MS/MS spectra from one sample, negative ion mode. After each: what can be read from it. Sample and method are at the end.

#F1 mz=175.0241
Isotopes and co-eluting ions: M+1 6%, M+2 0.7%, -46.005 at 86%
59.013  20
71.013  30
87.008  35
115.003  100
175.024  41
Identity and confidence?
Putatively Ascorbic acid (C6H8O6, [M-H]-): O=C1OC(C(O)CO)C(O)=C1O Could also be OCC(O)c1oc(O)c(O)c1O. tR 1.8 min. CE 30.
Peak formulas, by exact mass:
175.024 precursor
115.003 C4H3O4-
87.008 C3H3O3-
71.013 C3H3O2-
59.013 C2H3O2-

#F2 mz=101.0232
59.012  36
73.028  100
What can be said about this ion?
Ion formula C4H5O3-; adduct and structure open. tR 1.8 min. CE 30.
Peak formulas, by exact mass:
73.028 C3H5O2-
59.012 C2H3O2-

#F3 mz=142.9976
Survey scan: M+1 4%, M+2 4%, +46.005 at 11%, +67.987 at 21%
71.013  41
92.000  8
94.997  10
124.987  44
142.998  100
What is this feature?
Ion formula C5H3O5-; adduct and structure open. tR 1.8 min. CE 30.
Peak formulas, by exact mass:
142.998 precursor
71.013 C3H3O2-

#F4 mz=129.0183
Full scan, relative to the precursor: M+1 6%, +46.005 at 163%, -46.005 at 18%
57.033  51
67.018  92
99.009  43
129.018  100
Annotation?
Ion formula C5H5O4-; adduct and structure open. tR 1.8 min. CE 30.
Peak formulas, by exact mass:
129.018 precursor
99.009 C4H3O3-
67.018 C4H3O-
57.033 C3H5O-

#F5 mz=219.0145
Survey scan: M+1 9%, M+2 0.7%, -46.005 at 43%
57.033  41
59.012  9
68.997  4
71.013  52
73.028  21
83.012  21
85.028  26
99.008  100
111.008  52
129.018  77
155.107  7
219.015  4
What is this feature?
Ion formula C7H7O8-; adduct and structure open. tR 1.9 min. CE 30.
Peak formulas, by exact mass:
219.015 precursor
129.018 C5H5O4-
111.008 C5H3O3-
99.008 C4H3O3-
85.028 C4H5O2-
83.012 C4H3O2-
73.028 C3H5O2-
71.013 C3H3O2-
68.997 C3HO2-
59.012 C2H3O2-
57.033 C3H5O-

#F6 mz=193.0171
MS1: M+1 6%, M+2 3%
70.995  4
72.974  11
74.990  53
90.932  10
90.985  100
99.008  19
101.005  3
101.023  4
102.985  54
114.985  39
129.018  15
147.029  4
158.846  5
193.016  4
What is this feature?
Tentative composition C6H9O5S-. tR 1.9 min. CE 30.
Peak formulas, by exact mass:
193.016 precursor
147.029 C5H7O5-
129.018 C5H5O4-
114.985 C4H3O2S-
102.985 C3H3O2S-
101.023 C4H5O3-
99.008 C4H3O3-
90.985 C2H3O2S-
74.990 C2H3OS-
72.974 C2HOS-
70.995 C3H3S-

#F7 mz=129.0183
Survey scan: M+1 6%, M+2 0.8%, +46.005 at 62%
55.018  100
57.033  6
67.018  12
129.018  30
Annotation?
Ion formula C5H5O4-; adduct and structure open. tR 1.9 min. CE 30.
Peak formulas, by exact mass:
129.018 precursor
67.018 C4H3O-
57.033 C3H5O-
55.018 C3H3O-

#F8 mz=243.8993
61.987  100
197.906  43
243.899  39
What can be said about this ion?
Not annotated. tR 1.9 min. CE 30.

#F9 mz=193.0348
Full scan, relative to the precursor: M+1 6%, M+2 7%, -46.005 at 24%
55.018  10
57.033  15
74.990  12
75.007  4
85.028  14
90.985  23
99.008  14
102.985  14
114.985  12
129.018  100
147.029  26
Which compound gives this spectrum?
Ion formula C6H9O7-; adduct and structure open. tR 1.9 min. CE 30.
Peak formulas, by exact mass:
147.029 C5H7O5-
129.018 C5H5O4-
99.008 C4H3O3-
85.028 C4H5O2-
57.033 C3H5O-
55.018 C3H3O-

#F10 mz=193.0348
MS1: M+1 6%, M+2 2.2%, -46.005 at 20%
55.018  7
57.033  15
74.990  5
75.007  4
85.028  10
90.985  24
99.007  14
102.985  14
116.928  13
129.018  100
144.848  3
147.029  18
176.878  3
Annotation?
Ion formula C6H9O7-; adduct and structure open. tR 2.0 min. CE 30.
Peak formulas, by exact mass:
147.029 C5H7O5-
129.018 C5H5O4-
99.007 C4H3O3-
85.028 C4H5O2-
57.033 C3H5O-
55.018 C3H3O-

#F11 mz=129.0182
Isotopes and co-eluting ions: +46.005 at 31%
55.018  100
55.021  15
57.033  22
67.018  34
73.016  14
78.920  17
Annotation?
Ion formula C5H5O4-; adduct and structure open. tR 2.0 min. CE 30.
Peak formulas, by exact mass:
67.018 C4H3O-
57.033 C3H5O-
55.018 C3H3O-

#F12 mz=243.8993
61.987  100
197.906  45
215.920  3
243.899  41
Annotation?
Unknown. tR 2.1 min. CE 30.

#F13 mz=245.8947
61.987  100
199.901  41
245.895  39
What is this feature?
Unassigned. tR 2.1 min. CE 30.

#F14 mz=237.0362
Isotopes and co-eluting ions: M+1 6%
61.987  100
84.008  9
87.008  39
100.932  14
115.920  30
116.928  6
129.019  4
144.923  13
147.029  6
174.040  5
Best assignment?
Ion formula C6H9N2O8-; adduct and structure open. tR 2.1 min. CE 30.
Peak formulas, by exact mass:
147.029 C5H7O5-
129.019 C5H5O4-
87.008 C3H3O3-
84.008 C3H2NO2-

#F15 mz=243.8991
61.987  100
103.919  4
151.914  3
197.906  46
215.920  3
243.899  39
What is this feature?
Not annotated. tR 2.2 min. CE 30.

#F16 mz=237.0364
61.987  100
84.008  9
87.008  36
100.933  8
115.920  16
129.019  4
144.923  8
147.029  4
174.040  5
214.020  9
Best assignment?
Ion formula C6H9N2O8-; adduct and structure open. Likely class: Organooxygen compounds. tR 2.2 min. CE 30.
Peak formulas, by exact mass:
147.029 C5H7O5-
129.019 C5H5O4-
87.008 C3H3O3-
84.008 C3H2NO2-

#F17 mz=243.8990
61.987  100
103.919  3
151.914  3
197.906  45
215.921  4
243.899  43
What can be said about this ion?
Not annotated. tR 2.2 min. CE 30.

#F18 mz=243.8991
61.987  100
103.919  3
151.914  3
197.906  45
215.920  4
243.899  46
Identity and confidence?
No annotation. tR 2.3 min. CE 30.

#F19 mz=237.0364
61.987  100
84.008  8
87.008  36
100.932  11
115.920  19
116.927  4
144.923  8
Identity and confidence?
Ion formula C6H9N2O8-; adduct and structure open. tR 2.3 min. CE 30.
Peak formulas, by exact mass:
87.008 C3H3O3-
84.008 C3H2NO2-

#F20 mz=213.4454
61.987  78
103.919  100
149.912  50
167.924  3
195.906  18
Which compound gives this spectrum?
Unassigned. tR 2.4 min. CE 30.

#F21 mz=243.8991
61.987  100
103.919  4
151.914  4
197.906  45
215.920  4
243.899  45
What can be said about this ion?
Unassigned. tR 2.5 min. CE 30.

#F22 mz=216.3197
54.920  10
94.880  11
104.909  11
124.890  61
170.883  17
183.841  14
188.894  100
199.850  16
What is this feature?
No confident match or formula. tR 2.5 min. CE 30.

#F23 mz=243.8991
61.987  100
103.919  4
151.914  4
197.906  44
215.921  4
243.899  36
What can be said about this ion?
No confident match or formula. tR 2.5 min. CE 30.

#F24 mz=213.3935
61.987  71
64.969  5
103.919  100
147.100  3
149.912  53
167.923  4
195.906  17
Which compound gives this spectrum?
No confident match or formula. tR 2.6 min. CE 30.

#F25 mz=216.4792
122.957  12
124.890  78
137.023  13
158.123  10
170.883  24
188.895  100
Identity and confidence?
Not annotated. tR 2.6 min. CE 30.

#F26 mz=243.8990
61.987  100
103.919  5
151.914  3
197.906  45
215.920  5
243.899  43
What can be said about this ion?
Unknown. tR 2.7 min. CE 30.

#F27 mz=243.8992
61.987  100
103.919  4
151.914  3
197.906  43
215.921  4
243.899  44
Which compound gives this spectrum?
No confident match or formula. tR 2.7 min. CE 30.

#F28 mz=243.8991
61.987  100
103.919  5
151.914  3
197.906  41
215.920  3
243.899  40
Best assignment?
Unknown. tR 2.8 min. CE 30.

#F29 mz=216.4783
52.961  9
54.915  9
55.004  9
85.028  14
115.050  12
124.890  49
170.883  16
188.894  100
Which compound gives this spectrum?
No annotation. tR 2.8 min. CE 30.

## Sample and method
Source: Arabidopsis thaliana
Acquired on: Thermo Q Exactive HF hybrid Orbitrap
Run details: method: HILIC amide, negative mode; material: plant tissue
Project: Arabidopsis Nit1 knockout metabolomics
